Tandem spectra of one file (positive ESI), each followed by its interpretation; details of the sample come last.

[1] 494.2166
	69.0339,6 "C4H5O+"
	76.0218,26 "C2H6NS+"
	81.0337,77 "C5H5O+"
	84.0446,18 "C4H6NO+"
	130.0498,21 "C5H8NO3+"
	133.1011,23 "C10H13+"
	145.0607,18 "C5H9N2O3+"
	151.1117,100 "C10H15O+"
	162.0222,42 "C5H8NO3S+"
	177.0327,43
	179.0489,44
	226.1265,22 "C12H20NOS+"
	261.1261,7
	308.0916,7 "C10H18N3O6S+"
	311.1414,30 "C15H23N2O3S+"
	329.1528,49 "C15H25N2O4S+"
	373.1415,7 "C16H25N2O6S+"
	383.1626,7 "C18H27N2O5S+"
Interpretation: C20H36N3O9S+; most likely C20H35N3O9S as [M+H]+. No structure assigned. RT 2.0 min.
Structure candidates for C20H35N3O9S [M+H]+, most likely first: CCCCCC(O)C(O)C(CC=O)SCC(NC(=O)CCC(N)C(=O)O)C(=O)NCC(=O)O (in silico) (0.12) | CCCCCC(O)CC(CC(=O)O)SCC(NC(=O)CCC(N)C(=O)O)C(=O)NCC(=O)O (in silico) (0.04) | something else (0.84)

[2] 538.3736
	58.0656,11 "C3H8N+"
	59.0734,5
	60.0812,3
	67.0546,3
	79.0544,2
	81.0701,2
	91.0542,3
	100.1121,12 "C6H14N+"
	105.0700,2
	117.0699,2
	131.0855,2
	144.1020,8 "C7H14NO2+"
	162.1126,5 "C7H16NO3+"
	236.1492,19 "C10H22NO5+"
	290.1592,3
	520.3632,100 "C30H50NO6+"
	521.3665,16
	538.3735,11 "precursor"
Interpretation: Level 4: C30H51NO7 | [M+H]+. RT 3.6 min.

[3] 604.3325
	71.0858,53 "C5H11+"
	99.0804,51 "C6H11O+"
	117.0699,74 "C9H9+"
	131.0856,72 "C10H11+"
	141.0180,45 "C6H5O4+"
	141.0698,52 "C11H9+"
	141.1272,45 "C9H17O+"
	157.1012,49 "C12H13+"
	159.1170,44 "C12H15+"
	169.1010,65 "C13H13+"
	173.1327,48 "C13H17+"
	183.1170,81 "C14H15+"
	187.1117,67 "C13H15O+"
	201.1272,58 "C14H17O+"
	283.2049,68 "C20H27O+"
	293.1742,100 "C17H25O4+"
	301.2158,50 "C20H29O2+"
	375.2529,58 "C23H35O4+"
Interpretation: C29H50NO12+; most likely C29H46O12 as [M+NH4]+. No structure assigned. Likely class: Fatty Acyls. RT 3.4 min.

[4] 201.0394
	80.9480,2
	88.9685,2
	90.9479,2
	128.9508,15
	129.9543,2
	131.9745,10
	135.9455,7
	146.9613,11
	149.9850,2
	153.9563,2
	154.9974,6
	155.9756,4
	158.9615,5
	159.9691,2
	169.0132,100 "C7H5O5+"
	170.0167,2
	197.0129,2
	201.0399,8 "precursor"
Interpretation: C8H9O6+; most likely C8H8O6 as [M+H]+. No structure assigned. RT 2.2 min.
Structure candidates for C8H8O6 [M+H]+, most likely first: COC(=O)c1cc(O)c(C(=O)OC)o1 (in silico) (0.04) | COC(=O)c1occ(O)c1C(=O)OC (in silico) (0.03) | COC(=O)c1cc(O)oc1C(=O)OC (in silico) (0.03) | something else (0.90)

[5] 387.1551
	84.0447,9 "C4H6NO+"
	86.0965,7 "C5H12N+"
	89.0597,14 "C4H9O2+"
	133.0857,12 "C6H13O3+"
	163.0980,7
	236.1060,9 "C16H14NO+"
	238.1228,29 "C16H16NO+"
	253.1335,100 "C16H17N2O+"
	275.0189,14
	282.1119,55 "C17H16NO3+"
	295.1441,32 "C18H19N2O2+"
	299.1383,84 "C17H19N2O3+"
	313.0356,8
	324.1223,13 "C19H18NO4+"
	328.1184,26 "C18H18NO5+"
	341.1506,72 "C19H21N2O4+"
	345.1458,11 "C18H21N2O5+"
	387.1566,9 "precursor"
Interpretation: C20H23N2O6+; most likely C20H22N2O6 as [M+H]+. No structure assigned. RT 1.7 min.

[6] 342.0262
	68.0165,3
	87.0444,16 "C4H7O2+"
	131.0107,5 "C6H4NaO2+"
	174.0535,5 "C8H9NNaO2+"
	220.0589,15 "C9H11NNaO4+"
	254.0097,6 "C8H9NNaO5S+"
	262.0683,100 "C11H13NNaO5+"
	265.3219,4
	272.9746,9
	290.9855,5
	318.9794,59
Interpretation: C11H13NNaO8S+; most likely C11H13NO8S as [M+Na]+. No structure assigned. Likely class: Carboxylic acids and derivatives. This ion alone may not settle the call. RT 0.6 min.

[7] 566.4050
	58.0655,9 "C3H8N+"
	60.0810,1
	67.0545,3
	79.0545,1
	91.0539,1
	93.0698,2
	95.0859,2
	100.1121,11 "C6H14N+"
	117.0699,2
	119.0860,1
	121.1014,2
	131.0852,1
	144.1017,7 "C7H14NO2+"
	236.1496,14 "C10H22NO5+"
	290.1594,4 "C13H24NO6+"
	548.3942,100 "C32H54NO6+"
	549.3980,17
	566.4057,17 "precursor"
Interpretation: C32H56NO7+; most likely C32H55NO7 as [M+H]+. No structure assigned. RT 3.9 min.

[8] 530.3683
	58.0656,15 "C3H8N+"
	60.0812,5 "C3H10N+"
	67.0545,4 "C5H7+"
	81.0701,4 "C6H9+"
	85.0285,9 "C4H5O2+"
	93.0698,5 "C7H9+"
	95.0855,3 "C7H11+"
	100.1121,11 "C6H14N+"
	144.1020,13 "C7H14NO2+"
	204.1237,6 "C9H18NO4+"
	236.1494,23 "C10H22NO5+"
	416.2659,3 "C21H38NO7+"
	430.2802,40 "C22H40NO7+"
	431.2812,4
	494.3482,11 "C28H48NO6+"
	512.3579,28 "C28H50NO7+"
	513.3610,5
	530.3687,100 "precursor"
Interpretation: C28H52NO8+; most likely C28H51NO8 as [M+H]+. No structure assigned. RT 3.3 min.

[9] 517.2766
	199.0576,17 "C7H12NaO5+"
	200.0607,1
	341.2090,3
	427.2452,2
	517.2770,100 "precursor"
Interpretation: C27H42NaO8+; most likely C27H42O8 as [M+Na]+. No structure assigned. Likely class: Prenol lipids. RT 4.0 min.

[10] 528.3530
	58.0656,16 "C3H8N+"
	59.0734,6
	60.0812,5 "C3H10N+"
	79.0544,4 "C6H7+"
	81.0701,3 "C6H9+"
	91.0545,2 "C7H7+"
	100.1122,13 "C6H14N+"
	105.0698,2 "C8H9+"
	144.1022,12 "C7H14NO2+"
	160.0972,3 "C7H14NO3+"
	162.1128,2 "C7H16NO3+"
	236.1494,22 "C10H22NO5+"
	290.1602,5 "C13H24NO6+"
	414.2483,2 "C21H36NO7+"
	428.2648,20 "C22H38NO7+"
	492.3322,6 "C28H46NO6+"
	510.3419,26 "C28H48NO7+"
	528.3531,100 "precursor"
Interpretation: C28H50NO8+; most likely C28H49NO8 as [M+H]+. No structure assigned. RT 3.1 min.

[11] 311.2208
	55.0183,19
	67.0545,21 "C5H7+"
	71.0858,38
	79.0544,12 "C6H7+"
	81.0700,19 "C6H9+"
	83.0856,14 "C6H11+"
	93.0699,19 "C7H9+"
	95.0855,27 "C7H11+"
	99.0805,44 "C6H11O+"
	107.0855,16 "C8H11+"
	109.1012,14 "C8H13+"
	111.0805,38 "C7H11O+"
	121.1010,17 "C9H13+"
	135.1169,16 "C10H15+"
	151.1121,12 "C10H15O+"
	265.2159,100 "C17H29O2+"
	293.2103,25 "C18H29O3+"
	311.2213,27 "precursor"
Interpretation: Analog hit: bempedoic acid | CC(C)(CCCCCC(O)CCCCCC(C)(C)C(=O)O)C(=O)O | [M+H-2H2O]+ | delta +1.9793 | +O -CH2. That gives C18H31O4+. The scaffold is a hypothesis. RT 4.0 min.

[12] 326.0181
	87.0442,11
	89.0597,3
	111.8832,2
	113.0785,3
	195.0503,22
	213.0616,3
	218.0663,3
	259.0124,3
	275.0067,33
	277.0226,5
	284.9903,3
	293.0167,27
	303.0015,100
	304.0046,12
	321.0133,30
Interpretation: Not annotated. RT 0.6 min.

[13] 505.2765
	140.0683,8
	195.0042,2
	199.0576,12 "C7H12NaO5+"
	329.2083,2 "C19H30NaO3+"
	373.8684,1
	416.0356,1
	485.9505,1
	505.2773,100 "precursor"
Interpretation: C26H42NaO8+; most likely C26H42O8 as [M+Na]+. No structure assigned. RT 4.3 min.

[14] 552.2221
	74.0064,10 "C2H4NS+"
	76.0220,8 "C2H6NS+"
	116.0172,8 "C4H6NOS+"
	130.0500,17 "C5H8NO3+"
	131.0456,10 "C4H7N2O3+"
	145.0614,8 "C5H9N2O3+"
	162.0218,22 "C5H8NO3S+"
	177.0329,100
	179.0488,19
	191.1073,7 "C12H15O2+"
	209.1181,7 "C12H17O3+"
	227.1286,10 "C12H19O4+"
	231.0444,8
	284.1326,12
	303.1245,15
	312.1263,18 "C15H22NO4S+"
	405.1681,19
	423.1809,15 "C17H31N2O8S+"
Interpretation: C22H38N3O11S+; most likely C22H37N3O11S as [M+H]+. No structure assigned. Likely class: Carboxylic acids and derivatives. RT 2.0 min.

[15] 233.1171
	55.0183,11 "C3H3O+"
	81.0336,100 "C5H5O+"
	91.0542,12 "C7H7+"
	105.0699,17 "C8H9+"
	107.0490,20 "C7H7O+"
	121.0646,14 "C8H9O+"
	131.0491,27 "C9H7O+"
	133.0648,37 "C9H9O+"
	141.0696,13 "C11H9+"
	145.0649,14 "C10H9O+"
	145.1015,15 "C11H13+"
	155.0854,15 "C12H11+"
	169.1008,22 "C13H13+"
	173.0962,21 "C12H13O+"
	187.1118,26 "C13H15O+"
	197.0961,12 "C14H13O+"
	215.1067,36 "C14H15O2+"
	233.1174,54 "precursor"
Interpretation: Composition C14H17O3+; not identified further. RT 2.9 min.

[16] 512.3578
	58.0656,10 "C3H8N+"
	59.0734,3
	60.0812,3
	67.0546,2
	79.0543,2
	81.0701,2
	91.0542,2
	93.0699,2
	95.0855,2
	100.1120,12 "C6H14N+"
	105.0698,2
	119.0855,2
	144.1021,7 "C7H14NO2+"
	162.1124,5 "C7H16NO3+"
	236.1492,21 "C10H22NO5+"
	494.3474,100 "C28H48NO6+"
	495.3507,15
	512.3587,13 "precursor"
Interpretation: C28H50NO7+; most likely C28H49NO7 as [M+H]+. No structure assigned. RT 3.4 min.

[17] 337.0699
	63.0506,6
	117.0086,7
	152.0712,25 "C8H10NO2+"
	181.0499,9 "C9H9O4+"
	198.0764,9 "C9H12NO4+"
	232.0274,100 "C8H10NO5S+"
	274.0379,25 "C10H12NO6S+"
	278.0318,91 "C9H12NO7S+"
	290.9110,7
	315.0233,6
	320.0428,9 "C11H14NO8S+"
	325.1699,6
Interpretation: C11H17N2O8S+; most likely C11H13NO8S as [M+NH4]+. No structure assigned. RT 0.7 min.
Structure candidates for C11H13NO8S [M+NH4]+, most likely first: CC(=O)NC(Cc1ccc(O)c(OS(=O)(=O)O)c1)C(=O)O (in silico) (0.12) | CC(=O)NC(Cc1ccc(OS(=O)(=O)O)c(O)c1)C(=O)O (in silico) (0.05) | something else (0.83)

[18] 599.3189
	55.0547,4 "C4H7+"
	57.0704,4
	67.0545,6 "C5H7+"
	69.0702,11 "C5H9+"
	81.0700,9 "C6H9+"
	83.0856,10 "C6H11+"
	93.0698,4
	95.0855,11 "C7H11+"
	97.1013,7 "C7H13+"
	98.9842,12 "H4O4P+"
	109.1013,6 "C8H13+"
	111.1168,3
	121.1011,8 "C9H13+"
	135.1169,6 "C10H15+"
	155.0104,27 "C3H8O5P+"
	265.2522,6 "C18H33O+"
	339.2896,100 "C21H39O3+"
	340.2930,11
Interpretation: [M+H]+ of LPI 18:1, C27H51O12P. RT 4.3 min.

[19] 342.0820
	87.0443,12 "C4H7O2+"
	179.0348,39 "C9H7O4+"
	193.0499,24 "C10H9O4+"
	223.0246,42 "C10H7O6+"
	233.0096,8
	279.0504,34 "C13H11O7+"
	307.0456,9 "C14H11O8+"
	311.0387,100 "C13H11O9+"
Interpretation: C14H16NO9+; most likely C14H12O9 as [M+NH4]+. No structure assigned. RT 2.5 min.

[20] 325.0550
	58.9679,4
	87.0446,6 "C4H7O2+"
	120.8758,5
	137.8557,5
	153.0516,5
	178.0256,6
	179.0340,64 "C9H7O4+"
	193.0495,45 "C10H9O4+"
	210.0149,7
	218.9681,6
	223.0244,34 "C10H7O6+"
	225.0397,36 "C10H9O6+"
	237.0393,7 "C11H9O6+"
	279.0495,52 "C13H11O7+"
	292.1889,6
	307.1514,21
	311.0388,100 "C13H11O9+"
Interpretation: C14H13O9+; most likely C14H12O9 as [M+H]+. No structure assigned. RT 2.5 min.

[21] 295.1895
	69.0338,38 "C4H5O+"
	81.0701,18 "C6H9+"
	93.0701,11 "C7H9+"
	95.0855,17 "C7H11+"
	107.0856,17 "C8H11+"
	109.0649,11 "C7H9O+"
	119.0855,10 "C9H11+"
	121.1011,14 "C9H13+"
	123.0804,11 "C8H11O+"
	135.0804,80 "C9H11O+"
	137.0597,11 "C8H9O2+"
	161.0964,10 "C11H13O+"
	221.1902,9
	231.1743,35 "C16H23O+"
	249.1847,23 "C16H25O2+"
	259.1688,13 "C17H23O2+"
	277.1795,100 "C17H25O3+"
	295.1899,72 "precursor"
Interpretation: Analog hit: FA 18:2;O3 | [M+H-2H2O]+ | delta +1.9793 | +O -CH2. Ion formula C17H27O4+. Treat the relationship as a lead only. RT 3.6 min.

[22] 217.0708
	69.0337,3
	73.9378,2
	76.8755,2
	80.9483,3
	101.0600,5 "C5H9O2+"
	102.0630,2
	111.0442,11 "C6H7O2+"
	125.0233,100 "C6H5O3+"
	126.0270,3
	129.0547,11 "C6H9O3+"
	130.0497,2
	130.0582,2
	155.0704,9 "C8H11O3+"
	157.0264,2
	157.0496,43 "C7H9O4+"
	159.8979,2
	173.0803,8 "C8H13O4+"
	185.0446,4
Interpretation: C9H13O6+; most likely C9H12O6 as [M+H]+. No structure assigned. RT 2.2 min.

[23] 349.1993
	69.0703,9 "C5H9+"
	71.0858,11 "C5H11+"
	81.0699,10 "C6H9+"
	83.0856,10 "C6H11+"
	95.0856,13 "C7H11+"
	99.0806,9 "C6H11O+"
	101.0598,10 "C5H9O2+"
	109.1013,11 "C8H13+"
	121.1013,12 "C9H13+"
	133.0262,10 "C6H6NaO2+"
	191.1796,10 "C14H23+"
	209.1903,10 "C14H25O+"
	276.1326,11 "C14H21NaO4+•"
	277.1408,17 "C14H22NaO4+"
	299.2001,12
	331.1893,29 "C18H28NaO4+"
	332.1938,9
	349.1989,100 "precursor"
Interpretation: Composition C18H30NaO5+; not identified further. This ion alone may not settle the call. RT 3.6 min.

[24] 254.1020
	87.0442,10 "C4H7O2+"
	94.0651,10 "C6H8N+"
	95.0492,2
	106.0652,9 "C7H8N+"
	111.0442,10 "C6H7O2+"
	118.0652,6 "C8H8N+"
	136.0757,7 "C8H10NO+"
	151.1120,5 "C10H15O+"
	153.0910,11 "C9H13O2+"
	162.0552,7 "C9H8NO2+"
	180.0659,2
	189.1272,2
	190.0501,9 "C10H8NO3+"
	194.0815,7 "C10H12NO3+"
	222.0762,100 "C11H12NO4+"
	223.0790,5
	235.1334,7
	254.1022,43 "precursor"
Interpretation: Composition C12H16NO5+; not identified further. RT 2.5 min.

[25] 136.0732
	55.0184,11 "C3H3O+"
	55.9349,6
	56.9653,10
	67.0545,7 "C5H7+"
	73.0287,12
	76.9282,25
	76.9331,7
	79.0544,77 "C6H7+"
	81.0336,100 "C5H5O+"
	81.0698,45 "C6H9+"
	84.9595,10
	90.9480,6
	91.0543,62
	93.0702,7
	95.0492,7 "C6H7O+"
	109.0647,41
	117.9596,9
	119.0493,9
Interpretation: Composition C6H11NNaO+; not identified further. This ion alone may not settle the call. RT 1.1 min.

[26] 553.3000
	81.0700,19 "C6H9+"
	85.0286,22 "C4H5O2+"
	91.0542,19 "C7H7+"
	117.0699,26 "C9H9+"
	129.0699,24 "C10H9+"
	131.0855,33 "C10H11+"
	141.0182,33 "C6H5O4+"
	141.0699,24 "C11H9+"
	145.1013,30 "C11H13+"
	159.1171,18 "C12H15+"
	169.1012,47 "C13H13+"
	183.1169,29 "C14H15+"
	201.1273,21 "C14H17O+"
	201.1637,19 "C15H21+"
	243.2106,31 "C18H27+"
	267.2106,53 "C20H27+"
	285.2209,100 "C20H29O+"
	377.2689,45 "C23H37O4+"
Interpretation: Composition C29H45O10+; not identified further. RT 3.6 min.

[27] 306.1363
	55.0183,5 "C3H3O+"
	87.0264,24 "C4H7S+"
	95.0855,27 "C7H11+"
	100.0215,9 "C4H6NS+"
	124.1121,5 "C8H14N+"
	146.0271,30 "C5H8NO2S+"
	153.0734,16 "C9H13S+"
	158.0271,5 "C6H8NO2S+"
	182.0999,9 "C10H16NS+"
	184.1333,8 "C10H18NO2+"
	201.0944,69 "C10H17O2S+"
	228.1054,74 "C11H18NO2S+"
	229.1088,5
	242.1208,30 "C12H20NO2S+"
	270.1148,6 "C13H20NO3S+"
	288.1260,100 "C13H22NO4S+"
	289.1292,8
	306.1362,25 "precursor"
Interpretation: C13H24NO5S+; most likely C13H23NO5S as [M+H]+. No structure assigned. RT 2.3 min.

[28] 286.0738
	56.9654,2
	151.0627,11 "C8H9NO2+•"
	181.0316,22 "C9H9O2S+"
	185.0275,2
	198.0583,100 "C9H12NO2S+"
	199.0614,6
	208.0434,11 "C10H10NO2S+"
	209.0263,9 "C10H9O3S+"
	222.0601,2
	226.0531,14 "C10H12NO3S+"
	227.0378,15 "C10H11O4S+"
	233.9182,1
	239.0239,2
	240.0693,12 "C11H14NO3S+"
	240.9095,4
	244.0638,25 "C10H14NO4S+"
	268.0638,1
Interpretation: C12H16NO5S+; most likely C12H15NO5S as [M+H]+. No structure assigned. RT 1.6 min.

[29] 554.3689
	58.0656,21 "C3H8N+"
	59.0734,5
	60.0812,7 "C3H10N+"
	79.0544,5 "C6H7+"
	85.0284,5 "C4H5O2+"
	91.0542,6 "C7H7+"
	93.0699,5 "C7H9+"
	100.1120,16 "C6H14N+"
	105.0699,4 "C8H9+"
	117.0699,5 "C9H9+"
	144.1019,14 "C7H14NO2+"
	236.1493,20 "C10H22NO5+"
	290.1591,5 "C13H24NO6+"
	454.2796,39 "C24H40NO7+"
	455.2830,4
	518.3475,6 "C30H48NO6+"
	536.3578,18 "C30H50NO7+"
	554.3690,100 "precursor"
Interpretation: C30H52NO8+; most likely C30H51NO8 as [M+H]+. No structure assigned. RT 3.4 min.

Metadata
Source given for the study: environmental samples
MS platform: Q Exactive
Preparation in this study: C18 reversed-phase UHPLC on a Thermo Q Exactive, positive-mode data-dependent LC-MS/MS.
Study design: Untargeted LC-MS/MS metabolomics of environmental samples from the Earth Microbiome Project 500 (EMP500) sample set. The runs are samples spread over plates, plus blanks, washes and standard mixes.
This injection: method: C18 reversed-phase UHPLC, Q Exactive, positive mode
Study: EMP 500 Metabolomics
